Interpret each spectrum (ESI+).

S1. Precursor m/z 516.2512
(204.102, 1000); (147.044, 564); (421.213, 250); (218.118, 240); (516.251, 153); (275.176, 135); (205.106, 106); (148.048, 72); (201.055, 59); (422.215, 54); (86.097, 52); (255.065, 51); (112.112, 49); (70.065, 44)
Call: Unknown. Elutes at 178 s.

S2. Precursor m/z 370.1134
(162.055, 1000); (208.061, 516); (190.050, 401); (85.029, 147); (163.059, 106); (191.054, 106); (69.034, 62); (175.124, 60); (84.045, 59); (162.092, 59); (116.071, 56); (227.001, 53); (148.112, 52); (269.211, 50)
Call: Ion C16H20NO9+, likely [M+H]+ of C16H19NO9; structure open. (p = 0.96). Elutes at 100 s.
Assigned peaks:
  m/z 69.034 C4H5O+
  m/z 84.045 C4H6NO+
  m/z 85.029 C4H5O2+
  m/z 116.071 C5H10NO2+
  m/z 148.112 C10H14N+
  m/z 162.055 C9H8NO2+
  m/z 162.092 C10H12NO+
  m/z 190.050 C10H8NO3+ (C6H12O6 lost)
  m/z 208.061 C10H10NO4+ (C6H10O5 lost)
Structure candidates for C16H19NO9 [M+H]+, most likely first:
  7-hydroxy-2-oxindole-3-acetic acid beta-glucoside, O=C(O)CC1C(=O)Nc2c(OC3OC(CO)C(O)C(O)C3O)cccc21: 0.14
  not listed: 0.86

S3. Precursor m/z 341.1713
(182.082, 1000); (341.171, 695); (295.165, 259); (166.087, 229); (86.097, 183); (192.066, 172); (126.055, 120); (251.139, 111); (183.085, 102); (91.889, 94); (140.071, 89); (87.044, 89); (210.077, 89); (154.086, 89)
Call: Ion formula C16H25N2O6+; adduct and structure open. Likely class: Carboxylic acids and derivatives. (p = 0.99). Elutes at 196 s.
Assigned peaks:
  m/z 86.097 C5H12N+
  m/z 87.044 C4H7O2+
  m/z 126.055 C6H8NO2+
  m/z 140.071 C7H10NO2+
  m/z 154.086 C8H12NO2+ (C8H13NO4 lost)
  m/z 166.087 C9H12NO2+ (C7H13NO4 lost)
  m/z 182.082 C9H12NO3+ (C7H13NO3 lost)
  m/z 192.066 C10H10NO3+ (C6H15NO3 lost)
  m/z 210.077 C10H12NO4+ (C6H13NO2 lost)
  m/z 251.139 C13H19N2O3+ (C3H6O3 lost)
  m/z 295.165 C15H23N2O4+ (CH2O2 lost)
  m/z 341.171 C16H25N2O6+ (precursor)

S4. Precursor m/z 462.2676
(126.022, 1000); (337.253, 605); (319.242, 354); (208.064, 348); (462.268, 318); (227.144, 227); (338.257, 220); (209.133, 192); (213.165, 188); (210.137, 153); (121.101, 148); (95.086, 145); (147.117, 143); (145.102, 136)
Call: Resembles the [M+H-H2O]+ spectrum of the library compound (CC(CCC(=O)NCCS(=O)(=O)O)C1CCC2C3CCC4CCCCC4(C)C3CC(O)C12C, m/z 466.2986); the precursor differs by -H4. 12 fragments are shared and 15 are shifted. That gives C26H40NO4S+. The link is tentative. Elutes at 220 s.
Assigned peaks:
  m/z 95.086 C7H11+
  m/z 121.101 C9H13+
  m/z 126.022 C2H8NO3S+
  m/z 145.102 C11H13+
  m/z 147.117 C11H15+
  m/z 208.064 C7H14NO4S+
  m/z 209.133 C16H17+
  m/z 213.165 C16H21+
  m/z 227.144 C16H19O+
  m/z 319.242 C24H31+ (C2H9NO4S lost)
  m/z 337.253 C24H33O+ (C2H7NO3S lost)
  m/z 462.268 C26H40NO4S+ (precursor)

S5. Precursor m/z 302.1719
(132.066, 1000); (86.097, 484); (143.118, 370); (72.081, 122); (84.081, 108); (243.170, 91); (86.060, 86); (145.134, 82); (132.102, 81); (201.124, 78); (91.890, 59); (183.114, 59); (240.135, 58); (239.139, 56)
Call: Ion C13H24N3O5+, likely [M+H]+ of C13H23N3O5; structure open. Likely class: Carboxylic acids and derivatives. (p = 0.95). Elutes at 44 s.
Assigned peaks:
  m/z 72.081 C4H10N+
  m/z 84.081 C5H10N+
  m/z 86.060 C4H8NO+
  m/z 86.097 C5H12N+
  m/z 132.066 C5H10NO3+ (C8H14N2O2 lost)
  m/z 132.102 C6H14NO2+ (C7H10N2O3 lost)
  m/z 143.118 C7H15N2O+ (C6H9NO4 lost)
  m/z 145.134 C7H17N2O+ (C6H7NO4 lost)
  m/z 183.114 C9H15N2O2+ (C4H9NO3 lost)
  m/z 201.124 C9H17N2O3+ (C4H7NO2 lost)
  m/z 239.139 C12H19N2O3+ (CH5NO2 lost)
  m/z 240.135 C11H18N3O3+ (C2H6O2 lost)
  m/z 243.170 C12H23N2O3+ (CHNO2 lost)
Structure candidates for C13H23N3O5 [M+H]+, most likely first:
  CC(C)CC(NC(=O)CN)C(=O)N1CC(O)CC1C(=O)O: 0.27
  CCC(C)C(NC(=O)CN)C(=O)N1CC(O)CC1C(=O)O (in silico): 0.06
  not listed: 0.67

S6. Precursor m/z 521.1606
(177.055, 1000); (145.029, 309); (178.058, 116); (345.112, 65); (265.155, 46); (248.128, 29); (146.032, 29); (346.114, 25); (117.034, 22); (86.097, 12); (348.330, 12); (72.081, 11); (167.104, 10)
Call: Level 3: related to the [M+H]+ ion of Diferuloyl putrescine, COc1cc(C=CC(=O)NCCCCNC(=O)C=Cc2ccc(O)c(OC)c2)ccc1O, with +O3S (+79.9568 Da). (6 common, 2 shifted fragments) So [M+H]+ of C24H28N2O9S. Treat the relationship as a lead only. Elutes at 187 s.
Assigned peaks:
  m/z 117.034 C8H5O+
  m/z 145.029 C9H5O2+
  m/z 177.055 C10H9O3+
  m/z 248.128 C14H18NO3+
  m/z 265.155 C14H21N2O3+

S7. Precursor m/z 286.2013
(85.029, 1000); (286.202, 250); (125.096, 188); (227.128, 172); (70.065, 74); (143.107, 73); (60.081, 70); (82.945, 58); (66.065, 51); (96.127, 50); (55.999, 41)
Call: Ion formula C15H28NO4+; adduct and structure open. Likely class: Fatty Acyls. (p = 1.00). Elutes at 189 s.
Assigned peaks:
  m/z 60.081 C3H10N+
  m/z 70.065 C4H8N+
  m/z 85.029 C4H5O2+
  m/z 125.096 C8H13O+ (C7H15NO3 lost)
  m/z 143.107 C8H15O2+ (C7H13NO2 lost)
  m/z 227.128 C12H19O4+ (C3H9N lost)
  m/z 286.202 C15H28NO4+ (precursor)

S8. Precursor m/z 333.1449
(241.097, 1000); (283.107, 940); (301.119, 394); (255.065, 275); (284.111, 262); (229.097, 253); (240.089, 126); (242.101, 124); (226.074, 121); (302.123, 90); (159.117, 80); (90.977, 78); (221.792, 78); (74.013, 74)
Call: Ion C17H21N2O5+, likely [M+H]+ of C17H20N2O5; structure open. (p = 0.93). Elutes at 194 s.
Assigned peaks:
  m/z 159.117 C12H15+ (C5H6N2O5 lost)
  m/z 226.074 C13H10N2O2+•
  m/z 229.097 C13H13N2O2+ (C4H8O3 lost)
  m/z 240.089 C14H12N2O2+•
  m/z 241.097 C14H13N2O2+ (C3H8O3 lost)
  m/z 255.065 C15H11O4+ (C2H10N2O lost)
  m/z 283.107 C16H15N2O3+ (CH6O2 lost)
  m/z 301.119 C16H17N2O4+ (CH4O lost)

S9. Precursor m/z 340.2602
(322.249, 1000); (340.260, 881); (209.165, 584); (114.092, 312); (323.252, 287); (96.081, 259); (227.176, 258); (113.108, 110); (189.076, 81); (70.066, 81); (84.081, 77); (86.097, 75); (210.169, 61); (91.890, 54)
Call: Tentative composition C18H34N3O3+. (p = 0.87). Elutes at 142 s.
Assigned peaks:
  m/z 70.066 C4H8N+
  m/z 84.081 C5H10N+
  m/z 86.097 C5H12N+
  m/z 96.081 C6H10N+
  m/z 113.108 C6H13N2+
  m/z 114.092 C6H12NO+
  m/z 209.165 C12H21N2O+ (C6H13NO2 lost)
  m/z 227.176 C12H23N2O2+ (C6H11NO lost)
  m/z 322.249 C18H32N3O2+ (H2O lost)
  m/z 340.260 C18H34N3O3+ (precursor)
Structure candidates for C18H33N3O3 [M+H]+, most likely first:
  O=C1CCCCCNC(=O)CCCCCNC(=O)CCCCCN1: 0.38
  not listed: 0.62

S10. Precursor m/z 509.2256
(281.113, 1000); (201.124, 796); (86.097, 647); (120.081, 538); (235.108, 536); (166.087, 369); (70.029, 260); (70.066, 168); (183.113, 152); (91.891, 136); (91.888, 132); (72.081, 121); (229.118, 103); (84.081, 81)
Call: Ion C23H33N4O9+, likely [M+H]+ of C23H32N4O9; structure open. Likely class: Polypeptides. (p = 0.95). Elutes at 167 s.
Assigned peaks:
  m/z 70.029 C3H4NO+
  m/z 70.066 C4H8N+
  m/z 72.081 C4H10N+
  m/z 84.081 C5H10N+
  m/z 86.097 C5H12N+
  m/z 120.081 C8H10N+
  m/z 166.087 C9H12NO2+
  m/z 183.113 C9H15N2O2+
  m/z 201.124 C9H17N2O3+
  m/z 229.118 C10H17N2O4+
  m/z 235.108 C12H15N2O3+
  m/z 281.113 C13H17N2O5+

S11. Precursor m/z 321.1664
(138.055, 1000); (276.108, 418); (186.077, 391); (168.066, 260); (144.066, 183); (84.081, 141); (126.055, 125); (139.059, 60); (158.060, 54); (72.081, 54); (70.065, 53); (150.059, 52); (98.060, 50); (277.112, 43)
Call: Ion formula C13H25N2O7+; adduct and structure open. Likely class: Organooxygen compounds. (p = 1.00). Elutes at 30 s.
Assigned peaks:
  m/z 70.065 C4H8N+
  m/z 72.081 C4H10N+
  m/z 84.081 C5H10N+
  m/z 98.060 C5H8NO+
  m/z 126.055 C6H8NO2+ (C7H17NO5 lost)
  m/z 138.055 C7H8NO2+ (C6H17NO5 lost)
  m/z 144.066 C6H10NO3+ (C7H15NO4 lost)
  m/z 158.060 C10H8NO+ (C3H17NO6 lost)
  m/z 168.066 C8H10NO3+ (C5H15NO4 lost)
  m/z 186.077 C8H12NO4+ (C5H13NO3 lost)
  m/z 276.108 C11H18NO7+ (C2H7N lost)

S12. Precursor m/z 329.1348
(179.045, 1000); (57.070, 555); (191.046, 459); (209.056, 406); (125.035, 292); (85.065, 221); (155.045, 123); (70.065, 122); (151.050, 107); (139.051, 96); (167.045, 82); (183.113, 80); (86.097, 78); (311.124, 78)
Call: Ion C14H21N2O7+, likely [M+H]+ of C14H20N2O7; structure open. (p = 0.97). Elutes at 159 s.
Assigned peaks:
  m/z 57.070 C4H9+
  m/z 70.065 C4H8N+
  m/z 85.065 C5H9O+
  m/z 86.097 C5H12N+
  m/z 125.035 C5H5N2O2+
  m/z 139.051 C6H7N2O2+ (C8H14O5 lost)
  m/z 151.050 C7H7N2O2+ (C7H14O5 lost)
  m/z 155.045 C6H7N2O3+ (C8H14O4 lost)
  m/z 167.045 C7H7N2O3+ (C7H14O4 lost)
  m/z 179.045 C8H7N2O3+ (C6H14O4 lost)
  m/z 183.113 C9H15N2O2+ (C5H6O5 lost)
  m/z 209.056 C9H9N2O4+ (C5H12O3 lost)
  m/z 311.124 C14H19N2O6+ (H2O lost)

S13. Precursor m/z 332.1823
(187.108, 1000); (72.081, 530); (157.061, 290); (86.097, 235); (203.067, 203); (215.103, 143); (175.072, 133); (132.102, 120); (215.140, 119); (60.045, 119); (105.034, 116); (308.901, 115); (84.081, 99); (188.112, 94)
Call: Ion C14H26N3O6+, likely [M+H]+ of C14H25N3O6; structure open. (p = 0.97). Elutes at 71 s.
Assigned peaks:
  m/z 60.045 C2H6NO+
  m/z 72.081 C4H10N+
  m/z 84.081 C5H10N+
  m/z 86.097 C5H12N+
  m/z 105.034 C7H5O+
  m/z 132.102 C6H14NO2+
  m/z 157.061 C6H9N2O3+ (C8H17NO3 lost)
  m/z 175.072 C6H11N2O4+ (C8H15NO2 lost)
  m/z 187.108 C8H15N2O3+ (C6H11NO3 lost)
  m/z 203.067 C7H11N2O5+ (C7H15NO lost)
  m/z 215.103 C9H15N2O4+ (C5H11NO2 lost)
  m/z 215.140 C10H19N2O3+ (C4H7NO3 lost)
Structure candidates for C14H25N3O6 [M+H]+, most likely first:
  Val-Asp-Val, CC(C)C(N)C(=O)NC(CC(=O)O)C(=O)NC(C(=O)O)C(C)C: 0.05
  Asp-Val-Val, CC(C)C(NC(=O)C(NC(=O)C(N)CC(=O)O)C(C)C)C(=O)O: 0.05
  not listed: 0.90

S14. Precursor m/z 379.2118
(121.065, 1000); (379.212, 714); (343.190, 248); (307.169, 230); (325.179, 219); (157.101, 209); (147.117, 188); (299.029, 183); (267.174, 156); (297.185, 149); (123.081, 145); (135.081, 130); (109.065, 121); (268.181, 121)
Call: Ion C21H31O6+, likely [M+H]+ of C21H30O6; structure open. Likely class: Steroids and steroid derivatives. (p = 0.97). Elutes at 183 s.
Assigned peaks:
  m/z 109.065 C7H9O+
  m/z 121.065 C8H9O+
  m/z 123.081 C8H11O+
  m/z 135.081 C9H11O+
  m/z 147.117 C11H15+
  m/z 157.101 C12H13+
  m/z 267.174 C19H23O+ (C2H8O5 lost)
  m/z 268.181 C19H24O+•
  m/z 297.185 C20H25O2+ (CH6O4 lost)
  m/z 307.169 C21H23O2+ (H8O4 lost)
  m/z 325.179 C21H25O3+ (3 H2O lost)
  m/z 343.190 C21H27O4+ (2 H2O lost)
  m/z 379.212 C21H31O6+ (precursor)
Structure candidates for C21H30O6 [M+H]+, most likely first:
  CC12CCC(=O)C=C1CCC1C2C(O)CC2(C)C1CCC2(O)C(=O)C(O)O: 0.14
  18-hydroxycortisol, CC12CCC(=O)C=C1CCC1C2C(O)CC2(CO)C1CCC2(O)C(=O)CO: 0.08
  CC12CCC(=O)C=C1CC(O)C1C2C(O)CC2(C)C1CCC2(O)C(=O)CO: 0.05
  CC12CCC(=O)C=C1CCC1C2C(O)CC23COC(O)(CO)C2(O)CCC13: 0.05
  CC12CCC(=O)C=C1CCC1C2C(O)CC2(C)C(O)(C(=O)CO)CCC12O: 0.04
  not listed: 0.64

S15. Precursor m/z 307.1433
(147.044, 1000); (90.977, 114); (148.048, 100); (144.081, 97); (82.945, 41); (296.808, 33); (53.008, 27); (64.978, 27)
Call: Not annotated. Elutes at 236 s.

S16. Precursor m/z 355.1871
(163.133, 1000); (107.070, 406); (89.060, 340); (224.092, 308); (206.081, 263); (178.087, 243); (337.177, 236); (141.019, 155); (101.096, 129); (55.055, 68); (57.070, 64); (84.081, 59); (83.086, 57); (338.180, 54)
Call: Tentative composition C17H27N2O6+. (p = 0.59). Elutes at 158 s.
Assigned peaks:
  m/z 55.055 C4H7+
  m/z 57.070 C4H9+
  m/z 83.086 C6H11+
  m/z 84.081 C5H10N+
  m/z 89.060 C4H9O2+
  m/z 101.096 C6H13O+
  m/z 107.070 C4H11O3+
  m/z 141.019 C6H5O4+
  m/z 163.133 C8H19O3+ (C9H8N2O3 lost)
  m/z 178.087 C10H12NO2+ (C7H15NO4 lost)
  m/z 206.081 C11H12NO3+ (C6H15NO3 lost)
  m/z 224.092 C11H14NO4+ (C6H13NO2 lost)
  m/z 337.177 C17H25N2O5+ (H2O lost)

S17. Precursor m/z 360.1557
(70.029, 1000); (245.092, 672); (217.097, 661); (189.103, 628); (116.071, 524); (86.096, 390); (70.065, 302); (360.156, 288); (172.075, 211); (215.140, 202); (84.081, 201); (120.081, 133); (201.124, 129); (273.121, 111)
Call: Ion formula C18H22N3O5+; adduct and structure open. Another ion of the same compound would help confirm this. (p = 0.90). Elutes at 146 s.
Assigned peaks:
  m/z 70.029 C3H4NO+
  m/z 70.065 C4H8N+
  m/z 84.081 C5H10N+
  m/z 86.096 C5H12N+
  m/z 116.071 C5H10NO2+
  m/z 120.081 C8H10N+
  m/z 172.075 C11H10NO+ (C7H12N2O4 lost)
  m/z 189.103 C11H13N2O+ (C7H9NO4 lost)
  m/z 201.124 C9H17N2O3+ (C9H5NO2 lost)
  m/z 217.097 C12H13N2O2+ (C6H9NO3 lost)
  m/z 245.092 C13H13N2O3+ (C5H9NO2 lost)
  m/z 360.156 C18H22N3O5+ (precursor)

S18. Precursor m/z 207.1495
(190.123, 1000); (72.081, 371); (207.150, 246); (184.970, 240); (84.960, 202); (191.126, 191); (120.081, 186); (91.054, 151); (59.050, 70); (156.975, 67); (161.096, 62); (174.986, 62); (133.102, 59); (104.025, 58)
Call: Ion C12H19N2O+, likely [M+H]+ of C12H18N2O; structure open. Likely class: Benzene and substituted derivatives. (p = 0.97). Elutes at 70 s.
Assigned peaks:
  m/z 59.050 C3H7O+ (C9H12N2 lost)
  m/z 72.081 C4H10N+ (C8H9NO lost)
  m/z 91.054 C7H7+ (C5H12N2O lost)
  m/z 120.081 C8H10N+ (C4H9NO lost)
  m/z 133.102 C10H13+ (C2H6N2O lost)
  m/z 161.096 C11H13O+ (CH6N2 lost)
  m/z 190.123 C12H16NO+ (NH3 lost)
  m/z 207.150 C12H19N2O+ (precursor)
Structure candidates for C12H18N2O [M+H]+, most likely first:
  N-(4-aminobutyl)-2-phenylacetamide, NCCCCNC(=O)Cc1ccccc1 (in silico): 0.22
  not listed: 0.78

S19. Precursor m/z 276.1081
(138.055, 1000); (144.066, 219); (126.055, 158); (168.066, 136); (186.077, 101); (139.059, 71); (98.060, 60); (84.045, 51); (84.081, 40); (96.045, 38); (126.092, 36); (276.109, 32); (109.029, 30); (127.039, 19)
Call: Ion formula C11H18NO7+; adduct and structure open. Likely class: Organooxygen compounds. (p = 1.00). Elutes at 30 s.
Assigned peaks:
  m/z 84.045 C4H6NO+ (C7H12O6 lost)
  m/z 84.081 C5H10N+ (C6H8O7 lost)
  m/z 98.060 C5H8NO+ (C6H10O6 lost)
  m/z 126.055 C6H8NO2+ (C5H10O5 lost)
  m/z 138.055 C7H8NO2+ (C4H10O5 lost)
  m/z 144.066 C6H10NO3+ (C5H8O4 lost)
  m/z 168.066 C8H10NO3+ (C3H8O4 lost)
  m/z 186.077 C8H12NO4+ (C3H6O3 lost)
  m/z 276.109 C11H18NO7+ (precursor)

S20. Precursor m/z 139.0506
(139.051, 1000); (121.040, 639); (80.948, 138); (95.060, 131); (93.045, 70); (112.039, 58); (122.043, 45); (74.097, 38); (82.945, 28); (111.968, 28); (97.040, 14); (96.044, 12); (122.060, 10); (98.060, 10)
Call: Tentative: Urocanic acid (C6H6N2O2, [M+H]+), O=C(O)C=Cc1c[nH]cn1, or a close isomer. (Organoheterocyclic compounds > Azoles). Elutes at 18 s.
Assigned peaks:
  m/z 93.045 C5H5N2+ (CH2O2 lost)
  m/z 95.060 C5H7N2+ (CO2 lost)
  m/z 97.040 C4H5N2O+ (C2H2O lost)
  m/z 121.040 C6H5N2O+ (H2O lost)
  m/z 139.051 C6H7N2O2+ (precursor)

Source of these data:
Source: Mus musculus
Acquired on: Q Exactive
Treatment: mono-colonized with Parabacteroides merdae
Material: feces
Project: Mono-Colonized GF Reporter Mice
